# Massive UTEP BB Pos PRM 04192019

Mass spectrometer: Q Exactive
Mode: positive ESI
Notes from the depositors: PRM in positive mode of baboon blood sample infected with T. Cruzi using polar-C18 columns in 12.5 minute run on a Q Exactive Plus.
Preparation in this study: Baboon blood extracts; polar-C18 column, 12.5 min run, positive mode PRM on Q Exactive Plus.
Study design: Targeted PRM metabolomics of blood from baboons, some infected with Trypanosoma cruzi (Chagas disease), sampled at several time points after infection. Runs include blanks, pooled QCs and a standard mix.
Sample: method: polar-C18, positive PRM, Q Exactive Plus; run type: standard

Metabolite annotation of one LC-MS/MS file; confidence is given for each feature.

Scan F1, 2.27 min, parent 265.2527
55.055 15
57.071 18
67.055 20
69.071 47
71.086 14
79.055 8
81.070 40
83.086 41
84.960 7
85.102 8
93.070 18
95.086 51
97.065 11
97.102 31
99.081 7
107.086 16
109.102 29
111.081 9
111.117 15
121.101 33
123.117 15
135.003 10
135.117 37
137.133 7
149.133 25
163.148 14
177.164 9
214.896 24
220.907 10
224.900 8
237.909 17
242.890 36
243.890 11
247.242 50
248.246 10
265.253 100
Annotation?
Composition C18H33O+; not identified further. Likely class: Fatty Acyls. May be an in-source fragment. Confidence 1.00.
Peak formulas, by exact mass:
- 55.055 C4H7+
- 57.071 C4H9+
- 67.055 C5H7+
- 69.071 C5H9+
- 71.086 C5H11+
- 79.055 C6H7+
- 81.070 C6H9+
- 83.086 C6H11+
- 85.102 C6H13+
- 93.070 C7H9+
- 95.086 C7H11+
- 97.065 C6H9O+
- 97.102 C7H13+
- 99.081 C6H11O+
- 107.086 C8H11+
- 109.102 C8H13+
- 111.081 C7H11O+
- 111.117 C8H15+
- 121.101 C9H13+
- 123.117 C9H15+
- 135.117 C10H15+
- 137.133 C10H17+
- 149.133 C11H17+
- 163.148 C12H19+
- 177.164 C13H21+ (C5H12O lost)
- 247.242 C18H31+ (H2O lost)
- 265.253 C18H33O+ precursor

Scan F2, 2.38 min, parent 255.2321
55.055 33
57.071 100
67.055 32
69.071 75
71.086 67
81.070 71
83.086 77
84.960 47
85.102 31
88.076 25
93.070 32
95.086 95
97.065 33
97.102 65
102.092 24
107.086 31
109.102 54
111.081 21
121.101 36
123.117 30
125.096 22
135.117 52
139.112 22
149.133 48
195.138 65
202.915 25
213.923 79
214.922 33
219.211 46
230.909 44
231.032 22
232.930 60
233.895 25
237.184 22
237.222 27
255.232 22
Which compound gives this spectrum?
Composition C16H31O2+; not identified further. Likely class: Fatty Acyls. Confidence 1.00.
Peak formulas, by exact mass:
- 55.055 C4H7+
- 57.071 C4H9+
- 67.055 C5H7+
- 69.071 C5H9+
- 71.086 C5H11+
- 81.070 C6H9+
- 83.086 C6H11+
- 85.102 C6H13+
- 93.070 C7H9+
- 95.086 C7H11+
- 97.065 C6H9O+
- 97.102 C7H13+
- 107.086 C8H11+
- 109.102 C8H13+
- 111.081 C7H11O+
- 121.101 C9H13+
- 123.117 C9H15+
- 125.096 C8H13O+
- 135.117 C10H15+
- 139.112 C9H15O+
- 219.211 C16H27+ (2 H2O lost)
- 237.222 C16H29O+ (H2O lost)
- 255.232 C16H31O2+ precursor

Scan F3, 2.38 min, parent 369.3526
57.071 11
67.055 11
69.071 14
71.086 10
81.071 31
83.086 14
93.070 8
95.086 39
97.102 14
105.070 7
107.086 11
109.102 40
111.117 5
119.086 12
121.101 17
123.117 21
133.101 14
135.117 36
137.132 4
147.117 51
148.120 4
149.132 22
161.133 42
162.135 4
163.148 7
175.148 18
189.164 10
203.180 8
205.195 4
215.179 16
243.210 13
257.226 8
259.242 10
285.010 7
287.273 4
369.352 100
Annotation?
Composition C27H45+; not identified further. Likely class: Steroids and steroid derivatives. Confidence 1.00.
Peak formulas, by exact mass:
- 57.071 C4H9+
- 67.055 C5H7+
- 69.071 C5H9+
- 71.086 C5H11+
- 81.071 C6H9+
- 83.086 C6H11+
- 93.070 C7H9+
- 95.086 C7H11+
- 97.102 C7H13+
- 105.070 C8H9+
- 107.086 C8H11+
- 109.102 C8H13+
- 111.117 C8H15+
- 119.086 C9H11+
- 121.101 C9H13+
- 123.117 C9H15+
- 133.101 C10H13+
- 135.117 C10H15+
- 137.132 C10H17+
- 147.117 C11H15+
- 149.132 C11H17+
- 161.133 C12H17+
- 163.148 C12H19+
- 175.148 C13H19+
- 189.164 C14H21+
- 203.180 C15H23+
- 205.195 C15H25+
- 215.179 C16H23+
- 243.210 C18H27+
- 257.226 C19H29+
- 259.242 C19H31+
- 287.273 C21H35+ (C6H10 lost)
- 369.352 C27H45+ precursor

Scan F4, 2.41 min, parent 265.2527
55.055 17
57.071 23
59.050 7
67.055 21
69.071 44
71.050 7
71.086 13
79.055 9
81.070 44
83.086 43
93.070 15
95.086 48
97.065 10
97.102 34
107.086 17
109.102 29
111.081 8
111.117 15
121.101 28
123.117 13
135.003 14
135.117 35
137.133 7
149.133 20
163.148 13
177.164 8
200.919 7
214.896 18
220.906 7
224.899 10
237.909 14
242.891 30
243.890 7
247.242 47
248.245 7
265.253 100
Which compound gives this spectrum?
Composition C18H33O+; not identified further. Confidence 1.00.
Peak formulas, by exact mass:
- 55.055 C4H7+
- 57.071 C4H9+
- 59.050 C3H7O+
- 67.055 C5H7+
- 69.071 C5H9+
- 71.050 C4H7O+
- 71.086 C5H11+
- 79.055 C6H7+
- 81.070 C6H9+
- 83.086 C6H11+
- 93.070 C7H9+
- 95.086 C7H11+
- 97.065 C6H9O+
- 97.102 C7H13+
- 107.086 C8H11+
- 109.102 C8H13+
- 111.081 C7H11O+
- 111.117 C8H15+
- 121.101 C9H13+
- 123.117 C9H15+
- 135.117 C10H15+
- 137.133 C10H17+
- 149.133 C11H17+
- 163.148 C12H19+
- 177.164 C13H21+ (C5H12O lost)
- 247.242 C18H31+ (H2O lost)
- 265.253 C18H33O+ precursor

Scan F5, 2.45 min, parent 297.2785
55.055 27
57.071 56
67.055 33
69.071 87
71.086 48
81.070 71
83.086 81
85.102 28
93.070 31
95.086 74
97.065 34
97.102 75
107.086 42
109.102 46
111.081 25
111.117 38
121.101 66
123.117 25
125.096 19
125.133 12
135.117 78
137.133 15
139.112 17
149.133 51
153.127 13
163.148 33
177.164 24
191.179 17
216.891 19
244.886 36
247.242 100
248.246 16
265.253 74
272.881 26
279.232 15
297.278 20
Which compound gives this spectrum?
Composition C19H37O2+; not identified further. Confidence 1.00.
Peak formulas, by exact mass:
- 55.055 C4H7+
- 57.071 C4H9+
- 67.055 C5H7+
- 69.071 C5H9+
- 71.086 C5H11+
- 81.070 C6H9+
- 83.086 C6H11+
- 85.102 C6H13+
- 93.070 C7H9+
- 95.086 C7H11+
- 97.065 C6H9O+
- 97.102 C7H13+
- 107.086 C8H11+
- 109.102 C8H13+
- 111.081 C7H11O+
- 111.117 C8H15+
- 121.101 C9H13+
- 123.117 C9H15+
- 125.096 C8H13O+
- 125.133 C9H17+
- 135.117 C10H15+
- 137.133 C10H17+
- 139.112 C9H15O+
- 149.133 C11H17+
- 153.127 C10H17O+
- 163.148 C12H19+
- 247.242 C18H31+ (CH6O2 lost)
- 265.253 C18H33O+ (CH4O lost)
- 297.278 C19H37O2+ precursor

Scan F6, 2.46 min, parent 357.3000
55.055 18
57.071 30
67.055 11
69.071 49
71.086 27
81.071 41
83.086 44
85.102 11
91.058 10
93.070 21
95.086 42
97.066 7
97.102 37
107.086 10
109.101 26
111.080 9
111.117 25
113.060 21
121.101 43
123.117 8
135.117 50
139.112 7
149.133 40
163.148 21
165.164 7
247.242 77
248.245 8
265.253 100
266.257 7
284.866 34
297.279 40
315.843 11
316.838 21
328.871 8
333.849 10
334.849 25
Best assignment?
Likely formula C21H40O4 ([M+H]+, ion C21H41O4+). Confidence 0.99.
Peak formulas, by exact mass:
- 55.055 C4H7+
- 57.071 C4H9+
- 67.055 C5H7+
- 69.071 C5H9+
- 71.086 C5H11+
- 81.071 C6H9+
- 83.086 C6H11+
- 85.102 C6H13+
- 93.070 C7H9+
- 95.086 C7H11+
- 97.066 C6H9O+
- 97.102 C7H13+
- 107.086 C8H11+
- 109.101 C8H13+
- 111.080 C7H11O+
- 111.117 C8H15+
- 113.060 C6H9O2+
- 121.101 C9H13+
- 123.117 C9H15+
- 135.117 C10H15+
- 139.112 C9H15O+
- 149.133 C11H17+
- 163.148 C12H19+
- 165.164 C12H21+
- 247.242 C18H31+
- 265.253 C18H33O+ (C3H8O3 lost)
- 297.279 C19H37O2+ (C2H4O2 lost)

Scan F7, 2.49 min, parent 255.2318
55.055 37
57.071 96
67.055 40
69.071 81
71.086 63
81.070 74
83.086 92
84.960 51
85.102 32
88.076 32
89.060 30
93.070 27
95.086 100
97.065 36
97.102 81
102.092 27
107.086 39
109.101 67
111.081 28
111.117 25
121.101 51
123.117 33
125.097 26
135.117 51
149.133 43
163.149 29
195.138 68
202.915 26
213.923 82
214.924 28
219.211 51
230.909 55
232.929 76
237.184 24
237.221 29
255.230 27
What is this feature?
Composition C16H31O2+; not identified further. Confidence 1.00.
Peak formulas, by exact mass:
- 55.055 C4H7+
- 57.071 C4H9+
- 67.055 C5H7+
- 69.071 C5H9+
- 71.086 C5H11+
- 81.070 C6H9+
- 83.086 C6H11+
- 85.102 C6H13+
- 93.070 C7H9+
- 95.086 C7H11+
- 97.065 C6H9O+
- 97.102 C7H13+
- 107.086 C8H11+
- 109.101 C8H13+
- 111.081 C7H11O+
- 111.117 C8H15+
- 121.101 C9H13+
- 123.117 C9H15+
- 125.097 C8H13O+
- 135.117 C10H15+
- 219.211 C16H27+ (2 H2O lost)
- 237.221 C16H29O+ (H2O lost)
- 255.230 C16H31O2+ precursor

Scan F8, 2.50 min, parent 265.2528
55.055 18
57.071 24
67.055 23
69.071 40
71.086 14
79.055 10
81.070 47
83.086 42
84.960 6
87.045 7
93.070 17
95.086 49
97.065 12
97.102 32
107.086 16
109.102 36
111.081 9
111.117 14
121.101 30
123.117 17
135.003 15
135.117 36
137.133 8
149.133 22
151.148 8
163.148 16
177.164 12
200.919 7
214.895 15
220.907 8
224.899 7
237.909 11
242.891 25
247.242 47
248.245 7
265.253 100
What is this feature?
Composition C18H33O+; not identified further. Confidence 1.00. Possibly an in-source product of F5.
Peak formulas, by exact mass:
- 55.055 C4H7+
- 57.071 C4H9+
- 67.055 C5H7+
- 69.071 C5H9+
- 71.086 C5H11+
- 79.055 C6H7+
- 81.070 C6H9+
- 83.086 C6H11+
- 93.070 C7H9+
- 95.086 C7H11+
- 97.065 C6H9O+
- 97.102 C7H13+
- 107.086 C8H11+
- 109.102 C8H13+
- 111.081 C7H11O+
- 111.117 C8H15+
- 121.101 C9H13+
- 123.117 C9H15+
- 135.117 C10H15+
- 137.133 C10H17+
- 149.133 C11H17+
- 151.148 C11H19+
- 163.148 C12H19+
- 177.164 C13H21+ (C5H12O lost)
- 247.242 C18H31+ (H2O lost)
- 265.253 C18H33O+ precursor
